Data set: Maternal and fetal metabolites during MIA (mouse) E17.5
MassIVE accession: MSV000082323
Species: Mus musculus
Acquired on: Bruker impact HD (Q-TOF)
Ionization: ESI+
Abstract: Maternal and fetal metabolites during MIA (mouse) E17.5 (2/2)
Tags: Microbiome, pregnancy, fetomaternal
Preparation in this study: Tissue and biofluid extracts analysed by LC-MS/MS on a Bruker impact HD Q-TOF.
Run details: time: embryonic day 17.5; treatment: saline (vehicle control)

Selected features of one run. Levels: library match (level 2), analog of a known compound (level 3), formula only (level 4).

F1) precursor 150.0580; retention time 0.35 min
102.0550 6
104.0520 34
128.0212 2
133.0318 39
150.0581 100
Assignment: Methionine, CSCCC(N)C(=O)O; C5H11NO2S, [M+H]+. No standard was run.
Ranked candidates for C5H11NO2S [M+H]+: Methionine, CSCCC(N)C(=O)O, p=90%; none of these, p=10%
Peak formulas, by exact mass: 102.0550 C4H8NO2+ loss of CH4S; 104.0520 C4H10NS+ loss of CH2O2; 133.0318 C5H9O2S+ loss of NH3; 150.0581 C5H12NO2S+ (precursor)

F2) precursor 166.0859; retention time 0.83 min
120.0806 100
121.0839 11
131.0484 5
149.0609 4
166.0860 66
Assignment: Composition C9H12NO2+; not identified further.
Ranked candidates: Cinnamic acid, O=C(O)C=Cc1ccccc1 as [M+NH4]+, p=30%; Phenylalanine, NC(Cc1ccccc1)C(=O)O as [M+H]+, p=9%; none of these, p=61%
Peak formulas, by exact mass: 120.0806 C8H10N+ loss of CH2O2; 131.0484 C9H7O+ loss of H2O + NH3; 149.0609 C9H9O2+ loss of NH3; 166.0860 C9H12NO2+ (precursor)

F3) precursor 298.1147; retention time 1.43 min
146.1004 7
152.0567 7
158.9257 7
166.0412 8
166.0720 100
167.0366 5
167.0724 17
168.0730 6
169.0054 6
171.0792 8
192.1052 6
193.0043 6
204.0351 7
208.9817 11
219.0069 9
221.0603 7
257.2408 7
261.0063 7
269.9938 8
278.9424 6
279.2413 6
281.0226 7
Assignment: Composition C11H16N5O5+; not identified further. Likely class: Purine nucleosides.
Peak formulas, by exact mass: 152.0567 C5H6N5O+; 166.0720 C6H8N5O+

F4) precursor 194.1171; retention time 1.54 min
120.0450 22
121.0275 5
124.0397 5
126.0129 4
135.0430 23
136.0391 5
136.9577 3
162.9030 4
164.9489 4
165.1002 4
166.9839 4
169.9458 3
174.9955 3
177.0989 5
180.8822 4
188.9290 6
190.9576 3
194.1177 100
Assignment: Likely formula C11H15NO2 ([M+H]+, ion C11H16NO2+).
Peak formulas, by exact mass: 120.0450 C7H6NO+ loss of C4H10O; 121.0275 C7H5O2+ loss of C4H11N; 124.0397 C6H6NO2+ loss of C5H10; 135.0430 C8H7O2+ loss of C3H9N; 136.0391 C7H6NO2+ loss of C4H10; 194.1177 C11H16NO2+ (precursor)

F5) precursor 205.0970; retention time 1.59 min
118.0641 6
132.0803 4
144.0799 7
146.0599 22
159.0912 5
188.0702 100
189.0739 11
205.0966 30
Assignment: Putatively Tryptophan (C11H12N2O2, [M+H]+): NC(Cc1c[nH]c2ccccc12)C(=O)O The spectrum does not separate it from O=C(O)CNCc1c[nH]c2ccccc12.
Peak formulas, by exact mass: 118.0641 C8H8N+ loss of C3H5NO2; 132.0803 C9H10N+ loss of C2H3NO2; 144.0799 C10H10N+ loss of CH3NO2; 146.0599 C9H8NO+ loss of C2H5NO; 159.0912 C10H11N2+ loss of CH2O2; 188.0702 C11H10NO2+ loss of NH3; 205.0966 C11H13N2O2+ (precursor)

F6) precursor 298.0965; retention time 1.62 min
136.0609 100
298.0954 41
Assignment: 5'-methylthioadenosine, CSCC1OC(n2cnc3c(N)ncnc32)C(O)C1O or a close isomer (C11H15N5O3S, [M+H]+). Likely class: 5'-deoxyribonucleosides.
Ranked candidates for C11H15N5O3S [M+H]+: 5'-methylthioadenosine, CSCC1OC(n2cnc3c(N)ncnc32)C(O)C1O, p=46%; none of these, p=54%
Peak formulas, by exact mass: 136.0609 C5H6N5+; 298.0954 C11H16N5O3S+ (precursor)

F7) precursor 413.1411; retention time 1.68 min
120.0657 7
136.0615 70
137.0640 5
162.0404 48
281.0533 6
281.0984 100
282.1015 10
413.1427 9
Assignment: [M+H]+ of N6-Threonylcarbamoyladenosine (C15H20N6O8); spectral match. CC(O)C(NC(=O)Nc1ncnc2c1ncn2C1OC(CO)C(O)C1O)C(=O)O.
Peak formulas, by exact mass: 120.0657 C4H10NO3+ (*NC(C(=O)O)C(C)O); 413.1427 C15H21N6O8+ (precursor)

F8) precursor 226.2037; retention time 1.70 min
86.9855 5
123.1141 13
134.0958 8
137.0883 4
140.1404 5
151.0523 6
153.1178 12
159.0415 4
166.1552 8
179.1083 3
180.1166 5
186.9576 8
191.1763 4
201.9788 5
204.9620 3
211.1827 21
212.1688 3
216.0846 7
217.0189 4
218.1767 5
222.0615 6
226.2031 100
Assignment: Unknown.

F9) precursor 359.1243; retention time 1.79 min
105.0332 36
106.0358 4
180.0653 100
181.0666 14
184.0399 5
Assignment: Composition C18H19N2O6+; not identified further.
Peak formulas, by exact mass: 105.0332 C7H5O+; 180.0653 C9H10NO3+; 184.0399 C11H6NO2+

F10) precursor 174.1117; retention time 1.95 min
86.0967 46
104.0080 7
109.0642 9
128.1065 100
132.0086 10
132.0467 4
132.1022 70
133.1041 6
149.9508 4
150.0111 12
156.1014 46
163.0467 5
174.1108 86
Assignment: Likely formula C8H15NO3 ([M+H]+, ion C8H16NO3+). Likely class: Carboxylic acids and derivatives.
Ranked candidates for C8H15NO3 [M+H]+: N-acetyl-l-leucine, CC(=O)NC(CC(C)C)C(=O)O, p=25%; N-Acetyl-allo-isoleucine, CCC(C)C(NC(C)=O)C(=O)O, p=9%; N-acetyl-d-norleucine, CCCCC(NC(C)=O)C(=O)O, p=4%; none of these, p=62%
Peak formulas, by exact mass: 86.0967 C5H12N+ loss of C3H4O3; 109.0642 C7H9O+ loss of CH7NO2; 128.1065 C7H14NO+ loss of CH2O2; 132.1022 C6H14NO2+ loss of C2H2O; 156.1014 C8H14NO2+ loss of H2O; 174.1108 C8H16NO3+ (precursor)

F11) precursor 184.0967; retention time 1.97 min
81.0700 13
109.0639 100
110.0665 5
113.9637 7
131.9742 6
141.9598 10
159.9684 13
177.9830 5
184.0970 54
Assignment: Composition C9H14NO3+; not identified further.
Peak formulas, by exact mass: 81.0700 C6H9+; 109.0639 C7H9O+ loss of C2H5NO2; 184.0970 C9H14NO3+ (precursor)

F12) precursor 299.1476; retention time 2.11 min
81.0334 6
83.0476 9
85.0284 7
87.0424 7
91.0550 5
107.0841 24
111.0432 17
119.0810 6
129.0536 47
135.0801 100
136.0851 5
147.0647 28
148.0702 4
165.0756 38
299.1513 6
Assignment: Likely formula C15H22O6 ([M+H]+, ion C15H23O6+).
Ranked candidates for C15H22O6 [M+H]+: Cc1ccc(C2OCC(O)C(C(O)C(O)CO)O2)cc1C, p=17%; Cc1ccc(C2OC(CO)C(O)C(C(O)CO)O2)cc1C, p=8%; Cc1ccc(C2OCC(O)C(C(O)C(O)CO)O2)c(C)c1, p=6%; none of these, p=69%
Peak formulas, by exact mass: 81.0334 C5H5O+; 85.0284 C4H5O2+; 91.0550 C7H7+; 111.0432 C6H7O2+; 129.0536 C6H9O3+; 135.0801 C9H11O+; 147.0647 C6H11O4+; 165.0756 C6H13O5+; 299.1513 C15H23O6+ (precursor)

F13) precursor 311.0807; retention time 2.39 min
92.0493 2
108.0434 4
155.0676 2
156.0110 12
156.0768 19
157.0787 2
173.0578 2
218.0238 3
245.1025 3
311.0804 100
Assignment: [M+H]+, C12H14N4O4S, COc1cc(NS(=O)(=O)c2ccc(N)cc2)nc(OC)n1, Sulfadimethoxine [level 2] The isomer Sulfadoxine (COc1ncnc(NS(=O)(=O)c2ccc(N)cc2)c1OC) fits about as well.
Peak formulas, by exact mass: 92.0493 C6H6N+; 108.0434 C6H6NO+; 156.0110 C6H6NO2S+; 156.0768 C6H10N3O2+; 218.0238 C6H8N3O4S+ loss of C6H7N; 245.1025 C12H13N4O2+ loss of H2O2S; 311.0804 C12H15N4O4S+ (precursor)

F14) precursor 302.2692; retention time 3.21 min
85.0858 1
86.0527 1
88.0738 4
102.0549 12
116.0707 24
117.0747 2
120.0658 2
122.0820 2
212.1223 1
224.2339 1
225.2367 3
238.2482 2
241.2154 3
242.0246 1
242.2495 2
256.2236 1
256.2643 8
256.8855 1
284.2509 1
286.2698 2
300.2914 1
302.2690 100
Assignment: Composition C17H36NO3+; not identified further.
Peak formulas, by exact mass: 102.0549 C4H8NO2+; 116.0707 C5H10NO2+; 120.0658 C4H10NO3+; 122.0820 C4H12NO3+; 241.2154 C15H29O2+ loss of C2H7NO; 242.2495 C15H32NO+ loss of C2H4O2; 256.2643 C16H34NO+ loss of CH2O2; 302.2690 C17H36NO3+ (precursor)

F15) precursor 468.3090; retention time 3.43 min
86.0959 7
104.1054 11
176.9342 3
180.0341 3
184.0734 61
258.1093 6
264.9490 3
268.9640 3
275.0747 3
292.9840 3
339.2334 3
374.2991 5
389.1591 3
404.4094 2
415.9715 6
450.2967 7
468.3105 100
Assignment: Composition C22H47NO7P+; not identified further.
Peak formulas, by exact mass: 86.0959 C5H12N+; 184.0734 C5H15NO4P+; 258.1093 C8H21NO6P+; 450.2967 C22H45NO6P+ loss of H2O; 468.3105 C22H47NO7P+ (precursor)

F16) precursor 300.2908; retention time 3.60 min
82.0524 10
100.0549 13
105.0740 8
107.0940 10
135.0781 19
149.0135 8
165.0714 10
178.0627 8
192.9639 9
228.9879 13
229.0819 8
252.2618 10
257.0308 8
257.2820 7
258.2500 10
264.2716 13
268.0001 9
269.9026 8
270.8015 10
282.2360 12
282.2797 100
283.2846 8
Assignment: Composition C18H38NO2+; not identified further.
Peak formulas, by exact mass: 257.2820 C17H37O+ loss of HNCO; 282.2797 C18H36NO+ loss of H2O

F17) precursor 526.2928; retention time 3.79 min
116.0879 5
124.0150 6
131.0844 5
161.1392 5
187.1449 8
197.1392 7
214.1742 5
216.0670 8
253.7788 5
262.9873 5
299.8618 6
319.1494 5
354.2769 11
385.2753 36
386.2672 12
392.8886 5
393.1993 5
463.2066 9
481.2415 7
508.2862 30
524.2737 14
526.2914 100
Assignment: LPE 22:6, C27H44NO7P, [M+H]+; lysophosphatidylethanolamine by its class-specific fragments.
Peak formulas, by exact mass: 124.0150 C2H7NO3P+; 131.0844 C10H11+; 216.0670 C12H10NO3+; 385.2753 C25H37O3+; 508.2862 C27H43NO6P+ loss of H2O; 526.2914 C27H45NO7P+ (precursor)

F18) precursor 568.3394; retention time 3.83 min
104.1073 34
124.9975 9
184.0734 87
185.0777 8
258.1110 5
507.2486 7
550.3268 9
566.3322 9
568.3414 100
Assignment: Fragments are those of a lysophosphatidylcholine. Mass fits LPC 22:6, C30H50NO7P, as [M+H]+. The chain is known only by its carbons and double bonds.
Peak formulas, by exact mass: 104.1073 C5H14NO+; 184.0734 C5H15NO4P+; 550.3268 C30H49NO6P+ loss of H2O; 568.3414 C30H51NO7P+ (precursor)

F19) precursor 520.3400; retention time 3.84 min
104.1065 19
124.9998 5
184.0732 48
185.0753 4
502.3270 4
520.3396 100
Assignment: lysophosphatidylcholine; LPC 18:2; C26H50NO7P; [M+H]+.
Peak formulas, by exact mass: 104.1065 C5H14NO+; 124.9998 C2H6O4P+; 184.0732 C5H15NO4P+; 502.3270 C26H49NO6P+ loss of H2O; 520.3396 C26H51NO7P+ (precursor)

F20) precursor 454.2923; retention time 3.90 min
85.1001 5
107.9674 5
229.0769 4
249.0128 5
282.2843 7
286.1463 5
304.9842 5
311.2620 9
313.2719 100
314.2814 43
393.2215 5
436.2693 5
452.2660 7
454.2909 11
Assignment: lysophosphatidylethanolamine; LPE 16:0; C21H44NO7P; [M+H]+.
Peak formulas, by exact mass: 85.1001 C6H13+; 313.2719 C19H37O3+; 454.2909 C21H45NO7P+ (precursor)

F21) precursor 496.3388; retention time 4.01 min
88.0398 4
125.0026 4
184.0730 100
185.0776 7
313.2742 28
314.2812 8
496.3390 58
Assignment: Composition C24H51NO7P+; not identified further.
Peak formulas, by exact mass: 88.0398 C3H6NO2+; 184.0730 C5H15NO4P+; 313.2742 C19H37O3+; 496.3390 C24H51NO7P+ (precursor)

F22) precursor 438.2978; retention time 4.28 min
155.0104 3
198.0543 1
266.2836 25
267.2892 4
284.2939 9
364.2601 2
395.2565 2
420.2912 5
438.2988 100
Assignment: C21H44NO6P, [M+H]+: LPE O-16:1 or an isomer (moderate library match).
Peak formulas, by exact mass: 155.0104 C3H8O5P+; 266.2836 C18H36N+; 284.2939 C18H38NO+; 364.2601 C18H39NO4P+ loss of C3H6O2; 438.2988 C21H45NO6P+ (precursor)

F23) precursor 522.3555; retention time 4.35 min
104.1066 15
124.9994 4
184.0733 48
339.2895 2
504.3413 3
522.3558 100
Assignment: LPC 18:1, C26H52NO7P, [M+H]+; lysophosphatidylcholine by its class-specific fragments. Double-bond position and branching are not determined.
Peak formulas, by exact mass: 104.1066 C5H14NO+; 124.9994 C2H6O4P+; 184.0733 C5H15NO4P+; 339.2895 C21H39O3+; 504.3413 C26H51NO6P+ loss of H2O; 522.3558 C26H53NO7P+ (precursor)

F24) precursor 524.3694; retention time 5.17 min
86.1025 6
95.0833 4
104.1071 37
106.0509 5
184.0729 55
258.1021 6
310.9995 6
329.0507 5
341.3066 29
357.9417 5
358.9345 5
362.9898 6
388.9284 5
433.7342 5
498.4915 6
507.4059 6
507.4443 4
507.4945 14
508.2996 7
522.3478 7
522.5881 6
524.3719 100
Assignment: LPC 18:0, C26H54NO7P, [M+H]+; lysophosphatidylcholine by its class-specific fragments. Branching and the place of the chain on the backbone are not determined.
Peak formulas, by exact mass: 104.1071 C5H14NO+; 106.0509 C3H8NO3+; 184.0729 C5H15NO4P+; 341.3066 C21H41O3+; 524.3719 C26H55NO7P+ (precursor)

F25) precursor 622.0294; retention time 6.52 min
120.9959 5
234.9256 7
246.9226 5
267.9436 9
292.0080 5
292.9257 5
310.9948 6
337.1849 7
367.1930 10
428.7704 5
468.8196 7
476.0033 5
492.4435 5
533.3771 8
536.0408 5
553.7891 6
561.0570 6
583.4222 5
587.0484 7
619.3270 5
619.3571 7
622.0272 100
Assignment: No confident match or formula.
